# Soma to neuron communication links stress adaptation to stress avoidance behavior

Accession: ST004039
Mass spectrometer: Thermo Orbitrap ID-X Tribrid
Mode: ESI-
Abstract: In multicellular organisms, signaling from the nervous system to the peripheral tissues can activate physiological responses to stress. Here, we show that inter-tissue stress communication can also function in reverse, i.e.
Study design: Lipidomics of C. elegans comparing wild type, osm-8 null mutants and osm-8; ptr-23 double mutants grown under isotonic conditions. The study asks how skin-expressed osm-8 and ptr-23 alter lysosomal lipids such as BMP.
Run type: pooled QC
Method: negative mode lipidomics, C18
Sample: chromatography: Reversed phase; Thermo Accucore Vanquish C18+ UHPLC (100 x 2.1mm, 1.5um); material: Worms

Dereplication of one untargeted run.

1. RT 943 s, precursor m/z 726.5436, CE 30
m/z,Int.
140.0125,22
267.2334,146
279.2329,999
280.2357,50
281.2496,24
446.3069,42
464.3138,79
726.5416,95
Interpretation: Ion C41H77NO7P-, likely [M-H]- of C41H78NO7P; structure open. Estimated probability 0.98.
Assigned peaks: 267.2334 = C17H31O2-; 279.2329 = C18H31O2-; 464.3138 = C23H47NO6P-; 726.5416 = C41H77NO7P- (precursor)

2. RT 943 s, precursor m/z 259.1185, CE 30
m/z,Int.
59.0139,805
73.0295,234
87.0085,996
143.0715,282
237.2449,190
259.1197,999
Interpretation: Composition C12H19O6-; not identified further. Estimated probability 0.97.
Assigned peaks: 59.0139 = C2H3O2-; 73.0295 = C3H5O2-; 87.0085 = C3H3O3-; 143.0715 = C7H11O3-; 259.1197 = C12H19O6- (precursor)

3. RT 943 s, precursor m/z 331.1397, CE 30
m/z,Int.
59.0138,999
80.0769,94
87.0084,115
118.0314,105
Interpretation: Composition C15H23O8-; not identified further. Estimated probability 0.96.
Assigned peaks: 59.0138 = C2H3O2-; 87.0084 = C3H3O3-

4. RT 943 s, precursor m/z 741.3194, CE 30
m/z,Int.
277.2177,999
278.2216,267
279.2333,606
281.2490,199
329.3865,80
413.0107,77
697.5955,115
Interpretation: Unassigned.

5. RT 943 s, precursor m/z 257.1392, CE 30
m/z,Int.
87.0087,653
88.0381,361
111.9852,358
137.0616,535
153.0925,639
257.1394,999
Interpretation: Composition C13H21O5-; not identified further. Estimated probability 0.93.
Assigned peaks: 87.0087 = C3H3O3-; 137.0616 = C8H9O2-; 153.0925 = C9H13O2-; 257.1394 = C13H21O5- (precursor)

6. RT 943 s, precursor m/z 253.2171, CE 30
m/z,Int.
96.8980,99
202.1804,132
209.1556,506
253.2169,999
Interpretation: Composition C16H29O2-; not identified further. Possibly formed in the source. Estimated probability 1.00.
Assigned peaks: 209.1556 = C13H21O2- (C3H8 lost); 253.2169 = C16H29O2- (precursor)

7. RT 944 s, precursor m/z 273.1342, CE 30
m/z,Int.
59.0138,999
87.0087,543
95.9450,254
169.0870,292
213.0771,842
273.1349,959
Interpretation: Composition C13H21O6-; not identified further. Estimated probability 0.99.
Assigned peaks: 59.0138 = C2H3O2-; 87.0087 = C3H3O3-; 169.0870 = C9H13O3-; 213.0771 = C10H13O5- (C3H8O lost); 273.1349 = C13H21O6- (precursor)

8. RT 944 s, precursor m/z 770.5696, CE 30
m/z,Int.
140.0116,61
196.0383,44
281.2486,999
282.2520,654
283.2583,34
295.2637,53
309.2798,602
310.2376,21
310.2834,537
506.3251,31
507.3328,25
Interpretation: Lipid: PE 18:1_20:1 (C43H82NO8P, [M-H]-).
Assigned peaks: 140.0116 = C2H7NO4P-; 196.0383 = C5H11NO5P-; 281.2486 = C18H33O2-; 295.2637 = C19H35O2-; 309.2798 = C20H37O2-

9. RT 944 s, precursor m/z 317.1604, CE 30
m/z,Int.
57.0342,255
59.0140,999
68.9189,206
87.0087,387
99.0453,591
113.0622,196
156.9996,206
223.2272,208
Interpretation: Composition C15H25O7-; not identified further. Estimated probability 0.92.
Assigned peaks: 57.0342 = C3H5O-; 59.0140 = C2H3O2-; 87.0087 = C3H3O3-; 99.0453 = C5H7O2-

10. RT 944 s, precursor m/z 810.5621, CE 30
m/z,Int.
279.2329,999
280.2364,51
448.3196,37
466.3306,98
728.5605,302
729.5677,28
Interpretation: Not annotated.

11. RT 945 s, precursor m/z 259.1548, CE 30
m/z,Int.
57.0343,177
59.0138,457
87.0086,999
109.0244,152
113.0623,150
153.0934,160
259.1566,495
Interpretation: Composition C13H23O5-; not identified further. Estimated probability 0.99.
Assigned peaks: 57.0343 = C3H5O-; 59.0138 = C2H3O2-; 87.0086 = C3H3O3-; 259.1566 = C13H23O5- (precursor)

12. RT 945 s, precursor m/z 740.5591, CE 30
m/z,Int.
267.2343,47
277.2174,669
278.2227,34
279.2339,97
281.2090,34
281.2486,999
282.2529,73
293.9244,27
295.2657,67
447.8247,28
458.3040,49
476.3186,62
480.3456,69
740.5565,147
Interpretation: Ion formula probably C42H79NO7P-.
Assigned peaks: 277.2174 = C18H29O2-; 279.2339 = C18H31O2-; 281.2486 = C18H33O2-; 458.3040 = C24H45NO5P-; 480.3456 = C24H51NO6P-; 740.5565 = C42H79NO7P- (precursor)

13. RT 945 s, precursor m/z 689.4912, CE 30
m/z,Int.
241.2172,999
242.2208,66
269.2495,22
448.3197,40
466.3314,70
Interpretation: No confident match or formula.

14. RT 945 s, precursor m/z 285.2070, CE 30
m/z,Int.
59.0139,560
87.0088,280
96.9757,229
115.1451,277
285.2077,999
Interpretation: Composition C16H29O4-; not identified further. Estimated probability 0.93.
Assigned peaks: 59.0139 = C2H3O2-; 87.0088 = C3H3O3-; 285.2077 = C16H29O4- (precursor)

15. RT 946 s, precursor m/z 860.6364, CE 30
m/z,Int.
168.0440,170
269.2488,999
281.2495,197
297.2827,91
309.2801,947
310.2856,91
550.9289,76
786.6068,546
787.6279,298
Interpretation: Composition C47H91NO10P-; not identified further. Likely class: Glycerophospholipids. Estimated probability 0.98.
Assigned peaks: 168.0440 = C4H11NO4P-; 269.2488 = C17H33O2-; 281.2495 = C18H33O2-; 309.2801 = C20H37O2-

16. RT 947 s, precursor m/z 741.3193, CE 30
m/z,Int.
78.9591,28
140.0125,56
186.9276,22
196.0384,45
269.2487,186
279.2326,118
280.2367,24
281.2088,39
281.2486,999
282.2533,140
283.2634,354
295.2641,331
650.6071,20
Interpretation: Unassigned.

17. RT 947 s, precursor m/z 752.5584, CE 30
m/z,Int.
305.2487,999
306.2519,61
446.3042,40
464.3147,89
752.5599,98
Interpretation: Ion C43H79NO7P-, likely [M-H]- of C43H80NO7P; structure open. Likely class: Glycerophospholipids. Estimated probability 0.99.
Assigned peaks: 305.2487 = C20H33O2-; 446.3042 = C23H45NO5P-; 464.3147 = C23H47NO6P-; 752.5599 = C43H79NO7P- (precursor)

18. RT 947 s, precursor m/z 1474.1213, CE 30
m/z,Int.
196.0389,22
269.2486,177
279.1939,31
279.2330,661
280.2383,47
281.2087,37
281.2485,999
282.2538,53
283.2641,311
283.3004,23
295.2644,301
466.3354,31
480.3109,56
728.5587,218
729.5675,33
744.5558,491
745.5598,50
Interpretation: Unassigned.
